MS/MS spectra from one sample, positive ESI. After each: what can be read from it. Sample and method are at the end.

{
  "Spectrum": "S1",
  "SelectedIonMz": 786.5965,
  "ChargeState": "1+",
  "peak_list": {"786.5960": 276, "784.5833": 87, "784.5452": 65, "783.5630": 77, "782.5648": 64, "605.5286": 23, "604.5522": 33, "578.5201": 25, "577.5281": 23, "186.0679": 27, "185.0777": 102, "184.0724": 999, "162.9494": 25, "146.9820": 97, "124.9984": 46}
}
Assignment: Ion formula C44H85NO8P+; adduct and structure open. Class: Glycerophospholipids. (p = 1.00). tR 11.2 min.
Annotated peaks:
- 786.5960: C44H85NO8P+ precursor
- 124.9984: C2H6O4P+

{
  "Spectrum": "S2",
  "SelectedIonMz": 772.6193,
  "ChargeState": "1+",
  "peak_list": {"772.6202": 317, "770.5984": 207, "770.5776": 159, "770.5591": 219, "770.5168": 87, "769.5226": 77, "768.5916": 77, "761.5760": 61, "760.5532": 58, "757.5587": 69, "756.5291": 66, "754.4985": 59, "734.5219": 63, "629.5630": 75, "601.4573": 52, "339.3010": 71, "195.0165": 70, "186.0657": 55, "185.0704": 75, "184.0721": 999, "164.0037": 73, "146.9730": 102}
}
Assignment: Lipid: PC O-36:2 (C44H86NO7P, [M+H]+). tR 11.4 min.
Annotated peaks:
- 772.6202: C44H87NO7P+ precursor
- 629.5630: C38H78O4P+
- 601.4573: C34H66O6P+

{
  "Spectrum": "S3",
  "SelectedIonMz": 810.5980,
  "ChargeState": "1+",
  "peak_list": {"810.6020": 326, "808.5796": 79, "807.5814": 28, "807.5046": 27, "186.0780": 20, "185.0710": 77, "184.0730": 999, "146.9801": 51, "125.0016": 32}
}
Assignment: Likely formula C46H84NO8P ([M+H]+, ion C46H85NO8P+). Class: Glycerophospholipids. (p = 0.93). tR 11.4 min.

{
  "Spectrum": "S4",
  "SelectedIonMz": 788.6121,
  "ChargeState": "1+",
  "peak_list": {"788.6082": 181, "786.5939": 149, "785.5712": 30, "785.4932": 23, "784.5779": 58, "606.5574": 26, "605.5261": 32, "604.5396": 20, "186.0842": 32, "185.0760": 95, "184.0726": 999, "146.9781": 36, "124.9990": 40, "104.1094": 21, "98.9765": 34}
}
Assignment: Likely formula C44H86NO8P ([M+H]+, ion C44H87NO8P+). Class: Glycerophospholipids. (p = 0.94). tR 11.5 min.
Annotated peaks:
- 788.6082: C44H87NO8P+ precursor
- 124.9990: C2H6O4P+

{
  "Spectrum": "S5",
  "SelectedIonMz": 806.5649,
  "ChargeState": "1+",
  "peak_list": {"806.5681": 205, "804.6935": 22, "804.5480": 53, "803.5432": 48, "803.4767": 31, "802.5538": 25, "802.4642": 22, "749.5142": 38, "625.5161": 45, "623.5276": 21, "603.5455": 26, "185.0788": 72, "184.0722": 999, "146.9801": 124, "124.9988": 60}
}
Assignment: Likely formula C46H80NO8P ([M+H]+, ion C46H81NO8P+). Class: Glycerophospholipids. (p = 0.90). tR 11.5 min.
Annotated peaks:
- 806.5681: C46H81NO8P+ precursor
- 124.9988: C2H6O4P+

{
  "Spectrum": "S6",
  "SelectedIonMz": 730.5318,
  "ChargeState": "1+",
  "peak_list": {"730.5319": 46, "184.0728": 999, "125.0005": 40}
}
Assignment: Fragments are those of a phosphatidylcholine. Mass fits PC 32:2, C40H76NO8P, as [M+H]+. Sum composition; the individual chains are not resolved. tR 11.7 min.
Annotated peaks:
- 730.5319: C40H77NO8P+ precursor
- 125.0005: C2H6O4P+

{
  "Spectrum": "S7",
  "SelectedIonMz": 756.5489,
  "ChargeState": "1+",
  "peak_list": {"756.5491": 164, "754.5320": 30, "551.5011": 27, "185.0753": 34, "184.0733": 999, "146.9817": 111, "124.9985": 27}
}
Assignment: Likely formula C42H78NO8P ([M+H]+, ion C42H79NO8P+). Class: Glycerophospholipids. (p = 0.97). tR 11.7 min.

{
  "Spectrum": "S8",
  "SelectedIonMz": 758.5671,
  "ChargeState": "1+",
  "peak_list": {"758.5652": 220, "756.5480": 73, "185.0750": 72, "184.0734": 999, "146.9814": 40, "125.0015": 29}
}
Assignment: [M+H]+ of PC 34:2, C42H80NO8P. (p = 0.97). tR 11.8 min.

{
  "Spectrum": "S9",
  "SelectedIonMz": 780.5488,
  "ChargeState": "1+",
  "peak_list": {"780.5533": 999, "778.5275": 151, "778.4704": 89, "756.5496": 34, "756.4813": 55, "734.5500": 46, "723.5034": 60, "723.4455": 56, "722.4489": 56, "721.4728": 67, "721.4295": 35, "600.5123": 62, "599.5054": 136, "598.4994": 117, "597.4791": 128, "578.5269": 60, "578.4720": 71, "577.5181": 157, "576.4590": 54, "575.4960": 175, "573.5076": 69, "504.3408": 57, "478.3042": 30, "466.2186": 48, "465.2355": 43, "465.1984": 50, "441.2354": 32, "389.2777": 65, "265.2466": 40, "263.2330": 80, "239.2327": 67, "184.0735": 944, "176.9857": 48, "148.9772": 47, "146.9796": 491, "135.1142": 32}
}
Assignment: Ion formula C42H80NNaO8P+; adduct and structure open. Class: Glycerophospholipids. This ion alone may not settle the call. (p = 0.98). tR 11.8 min.
Annotated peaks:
- 780.5533: C42H80NNaO8P+ precursor
- 721.4728: C39H71NaO8P+
- 599.5054: C39H67O4+
- 465.2355: C23H39NaO6P+
- 263.2330: C16H32NaO+

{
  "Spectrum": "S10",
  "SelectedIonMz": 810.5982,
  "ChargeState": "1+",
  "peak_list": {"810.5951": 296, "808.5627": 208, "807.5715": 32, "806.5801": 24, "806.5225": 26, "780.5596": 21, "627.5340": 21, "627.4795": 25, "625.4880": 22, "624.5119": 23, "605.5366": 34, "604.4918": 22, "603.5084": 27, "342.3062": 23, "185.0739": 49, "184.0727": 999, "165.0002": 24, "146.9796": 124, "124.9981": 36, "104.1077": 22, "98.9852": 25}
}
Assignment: [M+H]+ of PC 38:4, C46H84NO8P. (p = 0.91). tR 11.9 min.

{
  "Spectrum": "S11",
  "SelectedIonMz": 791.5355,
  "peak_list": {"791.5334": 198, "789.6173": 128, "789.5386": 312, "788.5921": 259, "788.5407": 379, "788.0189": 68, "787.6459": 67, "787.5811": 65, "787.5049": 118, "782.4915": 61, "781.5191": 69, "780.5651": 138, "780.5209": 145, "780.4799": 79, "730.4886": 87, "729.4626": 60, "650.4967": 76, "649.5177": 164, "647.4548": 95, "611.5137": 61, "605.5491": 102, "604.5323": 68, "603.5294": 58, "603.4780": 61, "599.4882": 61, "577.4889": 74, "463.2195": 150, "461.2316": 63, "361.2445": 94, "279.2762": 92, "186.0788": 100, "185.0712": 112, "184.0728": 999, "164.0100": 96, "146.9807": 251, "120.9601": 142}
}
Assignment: Unassigned. tR 12.3 min.

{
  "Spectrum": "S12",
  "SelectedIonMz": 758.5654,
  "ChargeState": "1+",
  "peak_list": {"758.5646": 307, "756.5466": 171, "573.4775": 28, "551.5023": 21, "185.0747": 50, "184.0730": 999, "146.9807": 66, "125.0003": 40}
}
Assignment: Likely formula C42H80NO8P ([M+H]+, ion C42H81NO8P+). Class: Glycerophospholipids. (p = 0.96). tR 12.3 min.

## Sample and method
Species: Homo sapiens
Acquired on: maXis
Method: LC-MS/MS, maXis
Clinical group: cystic fibrosis
Extract: ethyl acetate:methanol:water 2:2:1
Material: lung tissue
Data set: Cystic Fibrosis Lung Tissue
Keywords: cystic fibrosis lung tissue human
